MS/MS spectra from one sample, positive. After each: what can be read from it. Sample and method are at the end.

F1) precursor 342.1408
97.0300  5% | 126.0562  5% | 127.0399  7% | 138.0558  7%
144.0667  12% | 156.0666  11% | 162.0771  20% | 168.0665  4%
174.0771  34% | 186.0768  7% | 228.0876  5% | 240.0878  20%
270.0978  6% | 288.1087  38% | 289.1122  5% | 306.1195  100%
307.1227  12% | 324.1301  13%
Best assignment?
Ion C12H24NO10+, likely [M+H]+ of C12H23NO10; structure open. RT = 15 s.
Annotated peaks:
- 324.1301 = C12H22NO9+ (loss of H2O)
- 306.1195 = C12H20NO8+ (loss of 2 H2O)
- 288.1087 = C12H18NO7+ (loss of 3 H2O)
- 270.0978 = C12H16NO6+ (loss of H8O4)
- 240.0878 = C11H14NO5+ (loss of CH10O5)
- 228.0876 = C10H14NO5+ (loss of C2H10O5)
- 186.0768 = C8H12NO4+ (loss of C4H12O6)
- 174.0771 = C7H12NO4+ (loss of C5H12O6)
- 168.0665 = C8H10NO3+ (loss of C4H14O7)
- 162.0771 = C6H12NO4+ (loss of C6H12O6)
- 156.0666 = C7H10NO3+ (loss of C5H14O7)
- 144.0667 = C6H10NO3+ (loss of C6H14O7)
- 138.0558 = C7H8NO2+
- 127.0399 = C6H7O3+
- 126.0562 = C6H8NO2+
- 97.0300 = C5H5O2+

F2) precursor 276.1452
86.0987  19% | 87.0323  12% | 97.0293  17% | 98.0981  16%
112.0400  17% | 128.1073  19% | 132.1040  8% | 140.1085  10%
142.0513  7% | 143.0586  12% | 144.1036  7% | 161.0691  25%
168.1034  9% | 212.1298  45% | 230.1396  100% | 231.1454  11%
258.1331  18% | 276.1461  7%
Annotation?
Ion formula C12H22NO6+; adduct and structure open. RT = 23 s.
Annotated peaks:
- 276.1461 = C12H22NO6+ precursor
- 230.1396 = C11H20NO4+ (loss of CH2O2)
- 212.1298 = C11H18NO3+ (loss of CH2O2 + H2O)
- 168.1034 = C9H14NO2+ (loss of C3H8O4)
- 144.1036 = C7H14NO2+ (loss of C5H8O4)
- 142.0513 = C6H8NO3+ (loss of C6H14O3)
- 140.1085 = C8H14NO+ (loss of C4H8O5)
- 132.1040 = C6H14NO2+ (loss of C6H8O4)
- 128.1073 = C7H14NO+ (loss of C5H8O5)
- 112.0400 = C5H6NO2+ (loss of C7H16O4)
- 98.0981 = C6H12N+ (loss of C6H10O6)
- 97.0293 = C5H5O2+ (loss of C7H17NO4)

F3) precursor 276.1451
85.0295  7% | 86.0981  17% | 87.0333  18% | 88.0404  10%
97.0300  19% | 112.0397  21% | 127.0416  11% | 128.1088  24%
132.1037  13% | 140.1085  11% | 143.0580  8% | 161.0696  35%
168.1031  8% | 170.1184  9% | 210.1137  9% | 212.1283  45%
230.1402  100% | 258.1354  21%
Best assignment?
Ion formula C12H22NO6+; adduct and structure open. RT = 25 s.
Annotated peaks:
- 258.1354 = C12H20NO5+ (loss of H2O)
- 230.1402 = C11H20NO4+ (loss of CH2O2)
- 212.1283 = C11H18NO3+ (loss of CH2O2 + H2O)
- 210.1137 = C11H16NO3+ (loss of CH6O3)
- 170.1184 = C9H16NO2+ (loss of C3H6O4)
- 168.1031 = C9H14NO2+ (loss of C3H8O4)
- 140.1085 = C8H14NO+ (loss of C4H8O5)
- 132.1037 = C6H14NO2+ (loss of C6H8O4)
- 128.1088 = C7H14NO+ (loss of C5H8O5)
- 127.0416 = C9H5N+•
- 112.0397 = C5H6NO2+ (loss of C7H16O4)
- 97.0300 = C5H5O2+ (loss of C7H17NO4)
- 88.0404 = C3H6NO2+ (loss of C9H16O4)
- 86.0981 = C5H12N+ (loss of C7H10O6)
- 85.0295 = C4H5O2+ (loss of C8H17NO4)

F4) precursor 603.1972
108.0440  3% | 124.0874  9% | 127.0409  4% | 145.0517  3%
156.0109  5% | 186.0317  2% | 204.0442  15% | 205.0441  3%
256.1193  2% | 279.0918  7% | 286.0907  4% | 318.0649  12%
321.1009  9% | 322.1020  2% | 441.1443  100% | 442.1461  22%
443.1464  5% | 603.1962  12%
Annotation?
Ion C24H35N4O12S+, likely [M+H]+ of C24H34N4O12S; structure open. RT = 69 s.
Annotated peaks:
- 603.1962 = C24H35N4O12S+ precursor
- 124.0874 = C6H10N3+
Candidates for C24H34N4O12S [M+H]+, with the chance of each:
- Cc1cc(C)nc(NS(=O)(=O)c2ccc(NC3OC(CO)C(OC4OC(CO)C(O)C(O)C4O)C(O)C3O)cc2)n1, p=0.60
- not listed, p=0.40

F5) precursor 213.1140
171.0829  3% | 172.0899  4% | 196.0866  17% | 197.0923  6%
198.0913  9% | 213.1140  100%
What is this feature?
Ion C12H13N4+, likely [M+H]+ of C12H12N4; structure open. RT = 181 s.
Annotated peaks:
- 213.1140 = C12H13N4+ precursor
- 198.0913 = C11H10N4+•
- 196.0866 = C12H10N3+ (loss of NH3)
Candidates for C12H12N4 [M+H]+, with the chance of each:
- Cc1cc2ncccc2c2nc(N)n(C)c12, p=0.46
- not listed, p=0.54

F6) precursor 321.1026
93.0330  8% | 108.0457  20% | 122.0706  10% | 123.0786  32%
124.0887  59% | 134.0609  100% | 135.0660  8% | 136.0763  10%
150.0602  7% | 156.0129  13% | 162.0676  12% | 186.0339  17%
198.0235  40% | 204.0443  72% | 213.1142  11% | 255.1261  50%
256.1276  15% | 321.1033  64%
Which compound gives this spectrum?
Neutral formula C14H16N4O3S ([M+H]+); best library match N4-Acetylsulfamethazine, SMILES CC(=O)Nc1ccc(S(=O)(=O)Nc2nc(C)cc(C)n2)cc1. RT = 206 s.
Annotated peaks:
- 321.1033 = C14H17N4O3S+ precursor
- 255.1261 = C14H15N4O+ (loss of H2O2S)
- 213.1142 = C12H13N4+ (loss of C2H4O3S)
- 204.0443 = C6H10N3O3S+ (loss of C8H7N)
- 198.0235 = C8H8NO3S+ (*S(=O)(=O)c1ccc(NC(C)=O)cc1)
- 186.0339 = C6H8N3O2S+ (*S(=O)(=O)Nc1nc(C)cc(C)n1)
- 162.0676 = C8H8N3O+ (loss of C6H9NO2S)
- 156.0129 = C6H6NO2S+ (loss of C8H11N3O)
- 136.0763 = C8H10NO+ (*c1ccc(NC(C)=O)cc1)
- 134.0609 = C8H8NO+ (*c1ccc(NC(C)=O)cc1)
- 124.0887 = C6H10N3+ (*Nc1nc(C)cc(C)n1)
- 123.0786 = C6H9N3+•

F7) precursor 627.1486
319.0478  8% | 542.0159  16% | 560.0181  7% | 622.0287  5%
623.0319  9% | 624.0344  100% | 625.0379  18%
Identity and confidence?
Not annotated. RT = 214 s

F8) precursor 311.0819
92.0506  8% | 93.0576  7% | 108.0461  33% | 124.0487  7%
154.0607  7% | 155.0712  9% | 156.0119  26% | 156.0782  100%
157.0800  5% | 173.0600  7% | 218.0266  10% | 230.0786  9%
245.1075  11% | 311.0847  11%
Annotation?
Sulfadimethoxine, C12H14N4O4S, [M+H]+, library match (level 2). SMILES c1cc(N)ccc1S(=O)(=O)Nc1cc(OC)nc(OC)n1 The spectrum does not separate it from Sulfadoxine (COc1ncnc(NS(=O)(=O)c2ccc(N)cc2)c1OC). RT = 264 s.
Annotated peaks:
- 311.0847 = C12H15N4O4S+ precursor
- 156.0782 = C6H10N3O2+ (loss of C6H5NO2S)
- 156.0119 = C6H6NO2S+ (loss of C6H9N3O2)
- 155.0712 = C8H11O3+ (loss of C4H4N4OS)
- 108.0461 = C6H6NO+
- 92.0506 = C6H6N+

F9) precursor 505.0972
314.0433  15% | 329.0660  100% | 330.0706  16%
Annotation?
Ion C23H21O13+, likely [M+H]+ of C23H20O13; structure open. RT = 281 s.
Annotated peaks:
- 329.0660 = C17H13O7+ (loss of C6H8O6)
- 314.0433 = C16H10O7+•

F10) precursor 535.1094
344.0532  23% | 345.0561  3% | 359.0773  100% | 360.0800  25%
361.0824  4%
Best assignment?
Ion C24H23O14+, likely [M+H]+ of C24H22O14; structure open. RT = 286 s.
Annotated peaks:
- 359.0773 = C18H15O8+ (loss of C6H8O6)
- 344.0532 = C17H12O8+•
Candidates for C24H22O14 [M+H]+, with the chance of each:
- COc1cc(-c2oc3cc4c(c(O)c3c(=O)c2OC)OCO4)ccc1OC1OC(C(=O)O)C(O)C(O)C1O, p=0.13
- not listed, p=0.87

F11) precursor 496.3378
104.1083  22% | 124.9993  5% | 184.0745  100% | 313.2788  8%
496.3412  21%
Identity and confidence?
Ion formula C24H51NO7P+; adduct and structure open. RT = 422 s.
Annotated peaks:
- 496.3412 = C24H51NO7P+ precursor
- 184.0745 = C5H15NO4P+
- 104.1083 = C5H14NO+

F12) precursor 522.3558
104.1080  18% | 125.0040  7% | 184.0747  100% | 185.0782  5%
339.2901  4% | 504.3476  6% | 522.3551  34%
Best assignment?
Lipid: LPC 18:1 (C26H52NO7P, [M+H]+). RT = 431 s.
Annotated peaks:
- 522.3551 = C26H53NO7P+ precursor
- 504.3476 = C26H51NO6P+ (loss of H2O)
- 339.2901 = C21H39O3+ (loss of C5H14NO4P)
- 184.0747 = C5H15NO4P+
- 104.1080 = C5H14NO+

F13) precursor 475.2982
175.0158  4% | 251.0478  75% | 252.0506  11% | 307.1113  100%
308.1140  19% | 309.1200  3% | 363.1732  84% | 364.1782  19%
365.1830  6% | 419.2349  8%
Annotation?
Ion C28H44O4P+, likely [M+H]+ of C28H43O4P; structure open. RT = 491 s.
Annotated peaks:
- 419.2349 = C24H36O4P+ (loss of C4H8)
- 363.1732 = C20H28O4P+ (loss of C8H16)
- 307.1113 = C16H20O4P+ (loss of C12H24)
- 251.0478 = C12H12O4P+
- 175.0158 = C6H8O4P+
Candidates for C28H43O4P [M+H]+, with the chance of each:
- bis(2,4-ditert-butylphenyl) hydrogen phosphate, CC(C)(C)c1ccc(OP(=O)(O)Oc2ccc(C(C)(C)C)cc2C(C)(C)C)c(C(C)(C)C)c1, p=0.30
- bis(2,6-ditert-butylphenyl) hydrogen phosphate, CC(C)(C)c1cccc(C(C)(C)C)c1OP(=O)(O)Oc1c(C(C)(C)C)cccc1C(C)(C)C, p=0.07
- CC(C)(C)CC(C)(C)c1ccc(OP(=O)(O)Oc2ccc(C(C)(C)CC(C)(C)C)cc2)cc1, p=0.04
- bis(3,5-ditert-butylphenyl) hydrogen phosphate, CC(C)(C)c1cc(OP(=O)(O)Oc2cc(C(C)(C)C)cc(C(C)(C)C)c2)cc(C(C)(C)C)c1, p=0.03
- not listed, p=0.56

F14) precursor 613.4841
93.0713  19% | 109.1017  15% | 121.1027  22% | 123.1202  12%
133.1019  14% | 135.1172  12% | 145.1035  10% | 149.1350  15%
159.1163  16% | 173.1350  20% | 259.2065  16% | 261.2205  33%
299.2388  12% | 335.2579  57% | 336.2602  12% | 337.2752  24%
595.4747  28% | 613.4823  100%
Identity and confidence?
Ion C39H65O5+, likely [M+H]+ of C39H64O5; structure open. RT = 576 s.
Annotated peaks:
- 613.4823 = C39H65O5+ precursor
- 595.4747 = C39H63O4+ (loss of H2O)
- 337.2752 = C21H37O3+
- 335.2579 = C21H35O3+
- 299.2388 = C21H31O+
- 259.2065 = C18H27O+
- 135.1172 = C10H15+
- 133.1019 = C10H13+
- 121.1027 = C9H13+
- 109.1017 = C8H13+
- 93.0713 = C7H9+

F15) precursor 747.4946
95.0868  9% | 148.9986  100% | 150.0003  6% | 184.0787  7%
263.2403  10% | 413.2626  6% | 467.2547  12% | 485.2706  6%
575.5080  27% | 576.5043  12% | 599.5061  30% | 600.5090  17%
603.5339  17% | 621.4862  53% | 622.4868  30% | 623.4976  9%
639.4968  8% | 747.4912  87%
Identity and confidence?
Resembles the [M+Na]+ spectrum of PG 36:4 (m/z 793.4990); the precursor differs by -CH2O2. So [M+Na]+ of C41H73O8P. The scaffold is a hypothesis. RT = 583 s.
Annotated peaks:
- 747.4912 = C41H73NaO8P+ precursor
- 467.2547 = C23H41NaO6P+
- 148.9986 = C2H7NaO4P+

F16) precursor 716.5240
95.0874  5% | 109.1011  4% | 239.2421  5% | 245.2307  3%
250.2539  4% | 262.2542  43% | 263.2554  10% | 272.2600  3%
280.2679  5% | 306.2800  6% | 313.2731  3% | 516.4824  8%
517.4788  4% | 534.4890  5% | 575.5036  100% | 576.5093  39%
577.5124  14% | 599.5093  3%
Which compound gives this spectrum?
[M+H]+ of PE 34:2, C39H74NO8P (rule-based lipid annotation). RT = 597 s.
Annotated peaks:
- 575.5036 = C37H67O4+ (loss of C2H8NO4P)
- 534.4890 = C34H64NO3+ (loss of C5H11O5P)
- 516.4824 = C34H62NO2+
- 306.2800 = C20H36NO+
- 262.2542 = C18H32N+

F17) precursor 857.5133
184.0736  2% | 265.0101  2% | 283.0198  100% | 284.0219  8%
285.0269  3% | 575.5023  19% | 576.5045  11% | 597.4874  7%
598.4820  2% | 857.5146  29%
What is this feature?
Ion C43H79NaO13P+, likely [M+Na]+ of C43H79O13P; structure open. RT = 613 s.
Annotated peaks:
- 857.5146 = C43H79NaO13P+ precursor
- 283.0198 = C6H13NaO9P+

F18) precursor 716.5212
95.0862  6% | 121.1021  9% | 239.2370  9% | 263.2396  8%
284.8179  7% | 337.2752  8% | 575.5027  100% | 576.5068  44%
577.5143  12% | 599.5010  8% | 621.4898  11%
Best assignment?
PE 34:2, C39H74NO8P, [M+H]+; phosphatidylethanolamine by its class-specific fragments. Sum composition; the individual chains are not resolved. RT = 614 s.
Annotated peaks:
- 621.4898 = C34H70O7P+ (loss of C5H5NO)
- 337.2752 = C21H37O3+
- 263.2396 = C18H31O+
- 239.2370 = C16H31O+
- 121.1021 = C9H13+
- 95.0862 = C7H11+

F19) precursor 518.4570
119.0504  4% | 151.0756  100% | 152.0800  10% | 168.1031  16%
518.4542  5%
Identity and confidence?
Ion formula C33H60NO3+; adduct and structure open. RT = 655 s.
Annotated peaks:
- 518.4542 = C33H60NO3+ precursor
- 168.1031 = C9H14NO2+
- 151.0756 = C9H11O2+
- 119.0504 = C8H7O+

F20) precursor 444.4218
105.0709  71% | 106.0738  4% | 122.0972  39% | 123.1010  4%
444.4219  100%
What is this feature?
Ion C30H54NO+, likely [M+H]+ of C30H53NO; structure open. RT = 660 s.
Annotated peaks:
- 444.4219 = C30H54NO+ precursor
- 122.0972 = C8H12N+
- 105.0709 = C8H9+

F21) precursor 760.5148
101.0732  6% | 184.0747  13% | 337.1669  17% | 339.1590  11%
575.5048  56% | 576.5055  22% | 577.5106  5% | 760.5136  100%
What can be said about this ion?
[M+H]+ of PS 34:2, C40H74NO10P (rule-based lipid annotation). RT = 687 s.
Annotated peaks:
- 760.5136 = C40H75NO10P+ precursor
- 575.5048 = C37H67O4+ (loss of C3H8NO6P)
- 337.1669 = C18H25O6+

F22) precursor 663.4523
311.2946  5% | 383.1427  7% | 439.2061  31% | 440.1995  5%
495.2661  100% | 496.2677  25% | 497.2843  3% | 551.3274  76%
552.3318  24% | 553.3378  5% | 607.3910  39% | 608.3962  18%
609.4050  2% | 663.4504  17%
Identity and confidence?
Tris(2,4-di-tert-butylphenyl)phosphate, C42H63O4P, [M+H]+, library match (level 2). SMILES CC(C)(C)c1ccc(OP(=O)(Oc2ccc(C(C)(C)C)cc2C(C)(C)C)Oc2ccc(C(C)(C)C)cc2C(C)(C)C)c(C(C)(C)C)c1. RT = 707 s.
Annotated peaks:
- 663.4504 = C42H64O4P+ precursor
- 607.3910 = C38H56O4P+ (loss of C4H8)
- 495.2661 = C30H40O4P+ (loss of C12H24)
- 439.2061 = C26H32O4P+
- 383.1427 = C22H24O4P+

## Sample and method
Source given for the study: food metagenome
Instrument: maXis
Extract: ethanol-water (19:1)
Material: black olives cream
Food source: plant
Method: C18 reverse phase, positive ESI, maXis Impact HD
Project: GFOP - Food - Italy - Italy plate2
Tags: food, Italy
Repository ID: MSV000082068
